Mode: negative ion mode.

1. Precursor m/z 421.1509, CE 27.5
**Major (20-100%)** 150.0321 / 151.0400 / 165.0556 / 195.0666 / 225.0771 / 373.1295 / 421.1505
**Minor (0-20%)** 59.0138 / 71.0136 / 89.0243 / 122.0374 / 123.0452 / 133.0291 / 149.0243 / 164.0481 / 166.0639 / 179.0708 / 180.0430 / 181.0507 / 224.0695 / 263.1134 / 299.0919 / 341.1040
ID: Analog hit: 3-methoxy-4-[2-methoxy-4-(1,2,3-trihydroxypropyl)phenoxy]benzoic acid | COc1cc(C(=O)O)ccc1Oc1ccc(C(O)C(O)CO)cc1OC | [M-H]- | delta +58.0419 | +C3H6O. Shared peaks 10, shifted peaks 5. Ion C21H25O9-, neutral C21H26O9. The formula is firmer than the structure.
Peak formulas, by exact mass: 421.1505 C21H25O9- precursor; 373.1295 C20H21O7- loss of CH4O2; 225.0771 C11H13O5- loss of C10H12O4; 195.0666 C10H11O4-; 181.0507 C9H9O4-; 179.0708 C10H11O3-; 166.0639 C9H10O3-•; 165.0556 C9H9O3-; 164.0481 C9H8O3-•; 151.0400 C8H7O3-; 150.0321 C8H6O3-•; 149.0243 C8H5O3-; 123.0452 C7H7O2-

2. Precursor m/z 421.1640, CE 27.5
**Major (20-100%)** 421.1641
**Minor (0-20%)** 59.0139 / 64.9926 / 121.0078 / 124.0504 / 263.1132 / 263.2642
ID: No annotation.

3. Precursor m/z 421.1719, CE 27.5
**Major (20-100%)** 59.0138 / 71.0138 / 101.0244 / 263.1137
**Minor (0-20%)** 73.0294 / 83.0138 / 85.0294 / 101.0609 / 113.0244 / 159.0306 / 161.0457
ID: Composition C18H29O11-; not identified further. Confidence 0.95.
Peak formulas, by exact mass: 263.1137 C11H19O7- loss of C7H10O4; 161.0457 C6H9O5-; 113.0244 C5H5O3-; 101.0609 C5H9O2-; 101.0244 C4H5O3-; 85.0294 C4H5O2-; 73.0294 C3H5O2-; 71.0138 C3H3O2-; 59.0138 C2H3O2-

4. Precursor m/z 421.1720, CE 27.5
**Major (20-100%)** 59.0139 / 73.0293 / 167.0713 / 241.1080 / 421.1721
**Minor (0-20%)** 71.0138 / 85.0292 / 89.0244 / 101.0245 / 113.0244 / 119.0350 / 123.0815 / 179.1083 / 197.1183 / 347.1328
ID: Composition C18H29O11-; not identified further. Confidence 0.99.
Peak formulas, by exact mass: 421.1721 C18H29O11- precursor; 241.1080 C12H17O5- loss of C6H12O6; 197.1183 C11H17O3-; 179.1083 C11H15O2-; 167.0713 C9H11O3-; 123.0815 C8H11O-; 119.0350 C4H7O4-; 113.0244 C5H5O3-; 101.0245 C4H5O3-; 89.0244 C3H5O3-; 73.0293 C3H5O2-; 71.0138 C3H3O2-; 59.0139 C2H3O2-

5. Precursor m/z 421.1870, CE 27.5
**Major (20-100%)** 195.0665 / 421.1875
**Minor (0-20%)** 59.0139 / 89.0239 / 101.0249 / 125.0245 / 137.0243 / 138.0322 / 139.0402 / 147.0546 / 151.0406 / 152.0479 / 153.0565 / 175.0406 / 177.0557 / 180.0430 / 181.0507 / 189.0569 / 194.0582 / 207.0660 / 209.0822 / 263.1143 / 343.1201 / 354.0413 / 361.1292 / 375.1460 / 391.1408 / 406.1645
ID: Likely formula C22H30O8 ([M-H]-, ion C22H29O8-). Likely class: Dibenzylbutane lignans. Confidence 0.96.
Structure candidates for C22H30O8 [M-H]-, most likely first: 0.20 5,5'-Dimethoxysecoisolariciresinol, COc1cc(CC(CO)C(CO)Cc2cc(OC)c(O)c(OC)c2)cc(OC)c1O; 0.03 COCC(Cc1cc(OC)c(O)c(OC)c1)C(CO)Cc1cc(O)c(O)c(OC)c1 (in silico); 0.77 none of these
Peak formulas, by exact mass: 421.1875 C22H29O8- precursor; 406.1645 C21H26O8-•; 391.1408 C20H23O8- loss of C2H6; 375.1460 C20H23O7- loss of C2H6O; 361.1292 C19H21O7- loss of C3H8O; 343.1201 C19H19O6- loss of C3H10O2; 263.1143 C11H19O7- loss of C11H10O; 209.0822 C11H13O4-; 207.0660 C11H11O4-; 195.0665 C10H11O4-; 194.0582 C10H10O4-•; 181.0507 C9H9O4-; 180.0430 C9H8O4-•; 177.0557 C10H9O3-; 175.0406 C10H7O3-; 153.0565 C8H9O3-; 152.0479 C8H8O3-•; 151.0406 C8H7O3-; 139.0402 C7H7O3-; 138.0322 C7H6O3-•; 137.0243 C7H5O3-; 125.0245 C6H5O3-; 101.0249 C4H5O3-; 89.0239 C3H5O3-; 59.0139 C2H3O2-

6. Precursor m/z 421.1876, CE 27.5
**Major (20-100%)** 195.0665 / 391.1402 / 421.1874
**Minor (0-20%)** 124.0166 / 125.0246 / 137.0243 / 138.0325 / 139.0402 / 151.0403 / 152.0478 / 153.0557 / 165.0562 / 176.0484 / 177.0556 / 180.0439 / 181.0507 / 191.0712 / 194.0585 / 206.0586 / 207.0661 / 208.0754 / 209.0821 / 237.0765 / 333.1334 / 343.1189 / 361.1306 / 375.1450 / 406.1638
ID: Likely formula C22H30O8 ([M-H]-, ion C22H29O8-). Likely class: Dibenzylbutane lignans. Confidence 0.97.
Structure candidates for C22H30O8 [M-H]-, most likely first: 0.20 5,5'-Dimethoxysecoisolariciresinol, COc1cc(CC(CO)C(CO)Cc2cc(OC)c(O)c(OC)c2)cc(OC)c1O; 0.03 COCC(Cc1cc(OC)c(O)c(OC)c1)C(CO)Cc1cc(O)c(O)c(OC)c1 (in silico); 0.77 none of these
Peak formulas, by exact mass: 421.1874 C22H29O8- precursor; 406.1638 C21H26O8-•; 391.1402 C20H23O8- loss of C2H6; 375.1450 C20H23O7- loss of C2H6O; 361.1306 C19H21O7- loss of C3H8O; 343.1189 C19H19O6- loss of C3H10O2; 237.0765 C12H13O5- loss of C10H16O3; 209.0821 C11H13O4-; 207.0661 C11H11O4-; 195.0665 C10H11O4-; 194.0585 C10H10O4-•; 191.0712 C11H11O3-; 181.0507 C9H9O4-; 180.0439 C9H8O4-•; 177.0556 C10H9O3-; 165.0562 C9H9O3-; 153.0557 C8H9O3-; 152.0478 C8H8O3-•; 151.0403 C8H7O3-; 139.0402 C7H7O3-; 138.0325 C7H6O3-•; 137.0243 C7H5O3-; 125.0246 C6H5O3-; 124.0166 C6H4O3-•

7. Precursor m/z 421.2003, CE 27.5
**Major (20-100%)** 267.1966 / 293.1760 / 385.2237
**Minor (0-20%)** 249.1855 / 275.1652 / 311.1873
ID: Unknown.

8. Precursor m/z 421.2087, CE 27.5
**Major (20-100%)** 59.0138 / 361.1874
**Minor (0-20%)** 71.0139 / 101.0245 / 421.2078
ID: Composition C19H33O10-; not identified further. Confidence 0.99.
Peak formulas, by exact mass: 421.2078 C19H33O10- precursor; 361.1874 C17H29O8- loss of C2H4O2; 71.0139 C3H3O2-; 59.0138 C2H3O2-

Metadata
Source given for the study: Coptis chinensis
Acquired on: Q Exactive
Data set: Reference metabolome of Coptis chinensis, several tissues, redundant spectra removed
